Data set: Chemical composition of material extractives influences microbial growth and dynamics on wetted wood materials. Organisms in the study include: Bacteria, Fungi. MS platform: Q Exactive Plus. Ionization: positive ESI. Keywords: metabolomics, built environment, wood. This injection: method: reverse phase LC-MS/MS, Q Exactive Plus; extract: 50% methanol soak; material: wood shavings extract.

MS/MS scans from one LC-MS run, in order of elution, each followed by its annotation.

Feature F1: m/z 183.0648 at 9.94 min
95.049 42 C6H7O+ loss of C3H4O3
95.085 12 C7H11+ loss of C2O4
97.969 12
98.984 25
100.956 6
113.964 41
123.044 100 C7H7O2+ loss of C2H4O2
123.080 6
124.048 6
140.046 31
141.958 6
151.039 12 C8H7O3+ loss of CH4O
153.055 17 C8H9O3+ loss of CH2O
155.070 18 C8H11O3+ loss of CO
155.084 8
168.042 5
169.049 12 C8H9O4+ loss of CH2
183.065 60 C9H11O4+ precursor
Call: Likely formula C9H10O4 ([M+H]+, ion C9H11O4+). Estimated probability 0.95.
Possible structures for C9H10O4 [M+H]+ (probability): Syringaldehyde, COc1cc(C=O)cc(OC)c1O (0.31); none of these (0.69)

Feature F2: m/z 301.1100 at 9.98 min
91.052 14
119.047 19
147.042 18
167.070 63 C9H11O3+
179.070 10 C10H11O3+
223.075 16 C15H11O2+ loss of C2H6O3
227.070 7 C14H11O3+ loss of C3H6O2
241.049 10 C14H9O4+ loss of C3H8O
241.085 11 C15H13O3+ loss of C2H4O2
245.081 16 C14H13O4+ loss of C3H4O
251.070 50 C16H11O3+ loss of CH6O2
255.065 16 C15H11O4+ loss of C2H6O
268.072 7
269.043 19
269.079 9 C16H13O4+ loss of CH4O
283.096 100 C17H15O4+ loss of H2O
284.099 11
286.083 7
Call: Likely formula C17H16O5 ([M+H]+, ion C17H17O5+). Estimated probability 0.91.

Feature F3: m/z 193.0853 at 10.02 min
59.049 10 C3H7O+
105.070 5 C8H9+ loss of C3H4O3
110.009 3
119.049 3
131.049 5 C9H7O+ loss of C2H6O2
133.029 3
133.064 79 C9H9O+ loss of C2H4O2
134.068 3
135.045 2
161.059 100 C10H9O2+ loss of CH4O
162.067 17
165.091 10 C10H13O2+ loss of CO
193.085 22 C11H13O3+ precursor
Call: The ion is C11H13O3+. Estimated probability 1.00.

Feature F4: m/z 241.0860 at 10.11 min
59.049 2 C3H7O+
99.043 10 C5H7O2+
106.037 2
131.049 10 C9H7O+
141.069 2 C11H9+
153.069 4 C12H9+ loss of C3H4O3
164.078 2
181.064 30 C13H9O+ loss of C2H4O2
195.080 3 C14H11O+ loss of CH2O2
198.067 2
200.201 29
209.060 47 C14H9O2+ loss of CH4O
212.078 3
213.055 16 C13H9O3+ loss of C2H4
213.091 47 C14H13O2+ loss of CO
223.075 6 C15H11O2+ loss of H2O
226.063 4
241.085 100 C15H13O3+ precursor
Call: Likely formula C15H12O3 ([M+H]+, ion C15H13O3+). Estimated probability 0.94.

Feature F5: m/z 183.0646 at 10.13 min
67.054 6 C5H7+
95.049 51 C6H7O+ loss of C3H4O3
95.086 20 C7H11+ loss of C2O4
97.969 23
98.984 42
100.957 15
105.034 6 C7H5O+ loss of C2H6O3
113.964 78
123.044 100 C7H7O2+ loss of C2H4O2
127.015 8
140.047 32
141.959 19
151.039 7 C8H7O3+ loss of CH4O
153.055 21 C8H9O3+ loss of CH2O
155.048 7
155.071 19 C8H11O3+ loss of CO
168.042 6
183.066 76 C9H11O4+ precursor
Call: Likely formula C9H10O4 ([M+H]+, ion C9H11O4+). Estimated probability 0.97.
Possible structures for C9H10O4 [M+H]+ (probability): Syringaldehyde, COc1cc(C=O)cc(OC)c1O (0.31); none of these (0.69)

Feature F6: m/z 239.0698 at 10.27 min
105.033 10 C7H5O+
141.069 2
155.085 5 C12H11+ loss of C3O3
163.075 8
165.069 13 C13H9+ loss of C2H2O3
183.080 20 C13H11O+ loss of C2O2
193.064 34 C14H9O+ loss of CH2O2
194.068 3
197.059 98 C13H9O2+ loss of C2H2O
198.063 10
210.064 2
211.075 78 C14H11O2+ loss of CO
212.079 7
221.059 27 C15H9O2+ loss of H2O
222.063 2
239.070 100 C15H11O3+ precursor
Call: The ion is C15H11O3+. Estimated probability 1.00.
Possible structures for C15H10O3 [M+H]+ (probability): 1-Hydroxy-2-methylanthraquinone, Cc1ccc2c(c1O)C(=O)c1ccccc1C2=O (0.04); Pachybasin, Cc1cc(O)c2c(c1)C(=O)c1ccccc1C2=O (0.03); O=C1C2=C(C(=O)c3ccccc31)C1CC=CC1O2 (0.03); none of these (0.90)

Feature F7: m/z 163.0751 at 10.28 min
79.054 2 C6H7+ loss of C4H4O2
95.085 2
103.054 6 C8H7+ loss of C2H4O2
105.033 2 C7H5O+ loss of C3H6O
105.070 6 C8H9+ loss of C2H2O2
107.049 34 C7H7O+ loss of C3H4O
108.052 2
117.070 2 C9H9+ loss of CH2O2
123.044 1 C7H7O2+ loss of C3H4
131.049 4 C9H7O+ loss of CH4O
133.065 3 C9H9O+ loss of CH2O
134.068 3
135.044 2 C8H7O2+ loss of C2H4
135.080 30 C9H11O+ loss of CO
136.083 2
145.065 2 C10H9O+ loss of H2O
148.052 3
163.075 100
Call: The ion is C10H11O2+. Estimated probability 1.00.
Possible structures for C10H12O3 [M+H-H2O]+ (probability): Coniferyl alcohol, COc1cc(C=CCO)ccc1O (0.06); Methyl 3-(4-hydroxyphenyl)propionate, COC(=O)CCc1ccc(O)cc1 (0.04); none of these (0.90)

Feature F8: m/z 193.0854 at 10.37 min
105.070 3
131.049 5 C9H7O+ loss of C2H6O2
133.065 61 C9H9O+ loss of C2H4O2
134.068 3
161.059 100 C10H9O2+ loss of CH4O
162.062 7
193.086 25 C11H13O3+ precursor
Call: The ion is C11H13O3+. Estimated probability 1.00.

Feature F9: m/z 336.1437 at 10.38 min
133.065 4
157.064 3
181.064 11 C13H9O+
183.080 3
185.059 15 C12H9O2+
187.076 7 C12H11O2+
209.059 100 C14H9O2+
210.063 8
211.075 88 C14H11O2+
212.079 10
213.054 22
227.070 16 C14H11O3+
237.054 46 C15H9O3+ loss of C2H13NO3
238.058 3
241.085 24 C15H13O3+ loss of C2H9NO3
255.065 23 C15H11O4+ loss of C2H11NO2
269.081 7 C16H13O4+ loss of CH9NO2
287.091 21 C16H15O5+ loss of CH7NO
Call: Likely formula C17H18O6 ([M+NH4]+, ion C17H22NO6+). Estimated probability 0.95.

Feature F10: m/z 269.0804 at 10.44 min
115.054 1 C9H7+
181.065 4 C13H9O+ loss of C3H4O3
195.080 1 C14H11O+ loss of C2H2O3
198.067 1
209.059 7 C14H9O2+ loss of C2H4O2
209.094 1
210.064 1
213.091 2 C14H13O2+ loss of C2O2
223.075 1 C15H11O2+ loss of CH2O2
226.062 3
227.070 7 C14H11O3+ loss of C2H2O
237.054 11 C15H9O3+ loss of CH4O
237.089 2
241.085 18 C15H13O3+ loss of CO
242.089 2
251.070 3 C16H11O3+ loss of H2O
254.057 5
269.080 100 C16H13O4+ precursor
Call: The ion is C16H13O4+. Estimated probability 1.00.

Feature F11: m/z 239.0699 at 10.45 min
59.049 8
98.961 2
105.033 22 C7H5O+
147.044 2
163.075 16
165.069 5 C13H9+ loss of C2H2O3
179.070 6
183.080 6 C13H11O+ loss of C2O2
193.065 72 C14H9O+ loss of CH2O2
194.068 8
197.060 11 C13H9O2+ loss of C2H2O
197.076 2
207.065 4
211.075 40 C14H11O2+ loss of CO
212.078 2
221.059 36 C15H9O2+ loss of H2O
222.063 2
239.070 100 C15H11O3+ precursor
Call: The ion is C15H11O3+. Estimated probability 1.00.
Possible structures for C15H10O3 [M+H]+ (probability): 1-Hydroxy-2-methylanthraquinone, Cc1ccc2c(c1O)C(=O)c1ccccc1C2=O (0.04); Pachybasin, Cc1cc(O)c2c(c1)C(=O)c1ccccc1C2=O (0.03); O=C1C2=C(C(=O)c3ccccc31)C1CC=CC1O2 (0.03); none of these (0.90)

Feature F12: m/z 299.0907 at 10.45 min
91.054 13 C7H7+
107.049 3
181.048 3
211.075 16 C14H11O2+ loss of C3H4O3
221.058 3
239.070 22 C15H11O3+ loss of C2H4O2
243.100 8 C15H15O3+ loss of C2O2
253.051 5 C15H9O4+ loss of C2H6O
256.071 9
257.079 13 C15H13O4+ loss of C2H2O
258.083 3
267.065 54 C16H11O4+ loss of CH4O
268.073 100
269.045 3
269.076 15
271.097 11 C16H15O4+ loss of CO
284.068 13
299.090 84 C17H15O5+ precursor
Call: The ion is C17H15O5+. Estimated probability 0.97.

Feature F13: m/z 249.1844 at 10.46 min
118.078 22
133.065 4
133.100 3
141.070 2
157.065 11
160.124 3
161.059 7
161.096 100 C11H13O+ loss of C5H12O
162.100 2
176.119 3
185.059 19
194.093 16
203.070 18
Call: The ion is C16H25O2+. May be an in-source fragment. Estimated probability 0.99.

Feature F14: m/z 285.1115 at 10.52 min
107.049 12 C7H7O+
131.049 60 C9H7O+
137.060 17 C8H9O2+
154.062 41
165.069 8 C13H9+
167.070 100 C9H11O3+
191.070 53 C11H11O3+ loss of C6H6O
194.072 13
210.067 19
211.075 20 C14H11O2+ loss of C3H6O2
221.059 10 C15H9O2+ loss of C2H8O2
225.057 7
225.090 69 C15H13O2+ loss of C2H4O2
238.062 12
253.085 83 C16H13O3+ loss of CH4O
254.090 13
255.101 13 C16H15O3+ loss of CH2O
285.112 47 C17H17O4+ precursor
Call: The ion is C17H17O4+. Estimated probability 1.00.

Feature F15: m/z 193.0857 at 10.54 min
59.049 3
105.070 3
111.968 4
131.049 4
133.065 58 C9H9O+ loss of C2H4O2
134.068 2
161.059 100 C10H9O2+ loss of CH4O
162.063 7
193.086 36 C11H13O3+ precursor
Call: The ion is C11H13O3+. Estimated probability 1.00.

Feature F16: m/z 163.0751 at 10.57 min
55.054 5 C4H7+
57.070 9
73.065 2
89.060 12
103.054 7 C8H7+ loss of C2H4O2
105.033 24 C7H5O+ loss of C3H6O
105.070 3 C8H9+ loss of C2H2O2
106.037 1
107.049 30 C7H7O+ loss of C3H4O
117.069 2 C9H9+ loss of CH2O2
123.043 2 C7H7O2+ loss of C3H4
131.049 6 C9H7O+ loss of CH4O
133.063 1 C9H9O+ loss of CH2O
135.043 2 C8H7O2+ loss of C2H4
135.080 27 C9H11O+ loss of CO
145.065 5 C10H9O+ loss of H2O
148.051 1
163.075 100 C10H11O2+ precursor
Call: The ion is C10H11O2+. Estimated probability 1.00.
Possible structures for C10H10O2 [M+H]+ (probability): 2-methoxycinnamaldehyde, COc1ccccc1C=CC=O (0.13); none of these (0.87)

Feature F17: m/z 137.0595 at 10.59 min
66.046 3
73.065 19
74.068 23
75.026 4
79.054 5 C6H7+ loss of C2H2O2
80.061 4
81.069 13 C6H9+ loss of C2O2
90.063 5
91.054 6 C7H7+ loss of CH2O2
94.041 13
95.086 5
106.074 4
107.972 3
109.065 4 C7H9O+ loss of CO
122.036 27
126.886 3
126.972 4
137.060 100 C8H9O2+ precursor
Call: The ion is C8H9O2+. Estimated probability 0.99.

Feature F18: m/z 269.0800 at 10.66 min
115.054 2 C9H7+
117.070 2 C9H9+
181.064 2 C13H9O+ loss of C3H4O3
194.073 2
209.060 4 C14H9O2+ loss of C2H4O2
209.095 6
213.091 2 C14H13O2+ loss of C2O2
222.067 1
226.062 1
227.070 6 C14H11O3+ loss of C2H2O
237.054 6 C15H9O3+ loss of CH4O
237.090 5
241.085 18 C15H13O3+ loss of CO
241.122 2
242.089 1
251.068 2 C16H11O3+ loss of H2O
254.058 1
269.080 100 C16H13O4+ precursor
Call: The ion is C16H13O4+. Estimated probability 1.00.

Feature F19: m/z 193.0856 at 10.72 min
105.070 2
131.049 4 C9H7O+ loss of C2H6O2
133.005 3
133.065 58 C9H9O+ loss of C2H4O2
134.068 2
153.055 3
161.060 100 C10H9O2+ loss of CH4O
162.063 6
193.086 43 C11H13O3+ precursor
Call: The ion is C11H13O3+. Estimated probability 1.00.

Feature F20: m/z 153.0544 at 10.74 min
65.038 1 C5H5+ loss of C3H4O3
73.065 9
78.999 2
85.028 4 C4H5O2+ loss of C4H4O
88.004 2
89.002 1
89.059 5
93.033 1 C6H5O+ loss of C2H4O2
97.065 4 C6H9O+ loss of C2O2
100.013 2
115.964 4
117.091 2
117.959 3
123.044 2 C7H7O2+ loss of CH2O
125.059 18 C7H9O2+ loss of CO
135.101 4
138.031 5
153.054 100 C8H9O3+ precursor
Call: The ion is C8H9O3+. Estimated probability 0.99.

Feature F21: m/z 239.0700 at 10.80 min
59.049 2
105.033 8 C7H5O+
141.070 3
155.085 6 C12H11+ loss of C3O3
163.075 6
165.070 10 C13H9+ loss of C2H2O3
183.080 18 C13H11O+ loss of C2O2
193.065 19 C14H9O+ loss of CH2O2
197.060 100 C13H9O2+ loss of C2H2O
198.063 8
211.075 52 C14H11O2+ loss of CO
212.078 5
221.059 20 C15H9O2+ loss of H2O
239.070 47 C15H11O3+ precursor
Call: The ion is C15H11O3+. Estimated probability 1.00.
Possible structures for C15H10O3 [M+H]+ (probability): 1-Hydroxy-2-methylanthraquinone, Cc1ccc2c(c1O)C(=O)c1ccccc1C2=O (0.04); Pachybasin, Cc1cc(O)c2c(c1)C(=O)c1ccccc1C2=O (0.03); O=C1C2=C(C(=O)c3ccccc31)C1CC=CC1O2 (0.03); none of these (0.90)

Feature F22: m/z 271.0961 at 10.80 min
91.054 3
107.049 70 C7H7O+
131.049 19 C9H7O+
147.044 4
153.054 35 C8H9O3+
165.070 5 C13H9+
177.054 11 C10H9O3+ loss of C6H6O
183.080 16 C13H11O+ loss of C3H4O3
193.064 3
197.059 100 C13H9O2+ loss of C3H6O2
198.063 7
211.075 31 C14H11O2+ loss of C2H4O2
221.059 7 C15H9O2+ loss of CH6O2
239.070 34 C15H11O3+ loss of CH4O
240.073 3
243.065 11 C14H11O4+ loss of C2H4
257.081 5 C15H13O4+ loss of CH2
271.096 10 C16H15O4+ precursor
Call: The ion is C16H15O4+. Estimated probability 1.00.

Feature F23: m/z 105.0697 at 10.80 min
77.038 8 C6H5+ loss of C2H4
79.054 20 C6H7+ loss of C2H2
80.057 1
95.049 9
100.851 1
103.054 17
105.070 100 C8H9+ precursor
Call: The ion is C8H9+. Estimated probability 1.00.

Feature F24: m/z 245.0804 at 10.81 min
77.038 3
95.049 2
105.033 100 C7H5O+
106.037 4
167.034 23 C8H7O4+ loss of C6H6
245.081 23 C14H13O4+ precursor
Call: The ion is C14H13O4+. Estimated probability 1.00.

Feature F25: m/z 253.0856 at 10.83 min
103.054 2 C8H7+
107.049 3 C7H7O+
109.028 6 C6H5O2+
131.049 6 C9H7O+
132.056 2
165.070 2 C13H9+ loss of C3H4O3
179.085 2 C14H11+ loss of C2H2O3
182.073 3
193.064 3 C14H9O+ loss of C2H4O2
197.096 3 C14H13O+ loss of C2O2
207.081 2 C15H11O+ loss of CH2O2
210.067 6
211.075 4 C14H11O2+ loss of C2H2O
221.059 25 C15H9O2+ loss of CH4O
222.063 3
225.090 20 C15H13O2+ loss of CO
238.063 3
253.085 100 C16H13O3+ precursor
Call: The ion is C16H13O3+. Estimated probability 1.00.

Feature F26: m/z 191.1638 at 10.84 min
57.070 19 C4H9+
59.049 100 C3H7O+
69.097 2
73.065 5 C4H9O+
101.059 4
108.904 11
117.036 3
119.049 4
149.023 40
149.060 10
149.930 4
150.026 18
Call: Likely formula C10H22O3 ([M+H]+, ion C10H23O3+). Estimated probability 0.97.
Possible structures for C10H22O3 [M+H]+ (probability): 1-(1-butoxypropan-2-yloxy)propan-2-ol, CCCCOCC(C)OCC(C)O (0.17); 3-(3-butoxypropoxy)propan-1-ol, CCCCOCCCOCCCO (in silico) (0.03); none of these (0.80)

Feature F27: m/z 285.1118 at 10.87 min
107.049 5 C7H7O+
131.049 27 C9H7O+
137.060 21 C8H9O2+
154.062 11
167.070 100 C9H11O3+
168.074 6
191.070 24 C11H11O3+ loss of C6H6O
194.072 6
197.060 4
210.068 7
211.075 18 C14H11O2+ loss of C3H6O2
221.060 8 C15H9O2+ loss of C2H8O2
222.067 4
225.091 34 C15H13O2+ loss of C2H4O2
238.062 6
253.085 39 C16H13O3+ loss of CH4O
254.090 4
285.112 22 C17H17O4+ precursor
Call: The ion is C17H17O4+. Estimated probability 1.00.

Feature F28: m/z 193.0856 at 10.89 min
59.049 2
105.070 2
111.968 2
131.049 4 C9H7O+ loss of C2H6O2
133.065 58 C9H9O+ loss of C2H4O2
134.068 2
161.059 100 C10H9O2+ loss of CH4O
162.063 5
193.086 44 C11H13O3+ precursor
Call: The ion is C11H13O3+. Class: Phenols. Estimated probability 1.00.

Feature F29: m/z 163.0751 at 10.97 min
55.054 3 C4H7+
57.070 5
89.059 7
95.085 1
103.054 6 C8H7+ loss of C2H4O2
105.033 14 C7H5O+ loss of C3H6O
105.070 6 C8H9+ loss of C2H2O2
107.049 29 C7H7O+ loss of C3H4O
108.052 1
117.070 2 C9H9+ loss of CH2O2
131.049 7 C9H7O+ loss of CH4O
133.065 3 C9H9O+ loss of CH2O
134.068 2
135.044 4 C8H7O2+ loss of C2H4
135.080 30 C9H11O+ loss of CO
145.064 4 C10H9O+ loss of H2O
148.052 3
163.075 100 C10H11O2+ precursor
Call: The ion is C10H11O2+. Estimated probability 1.00.
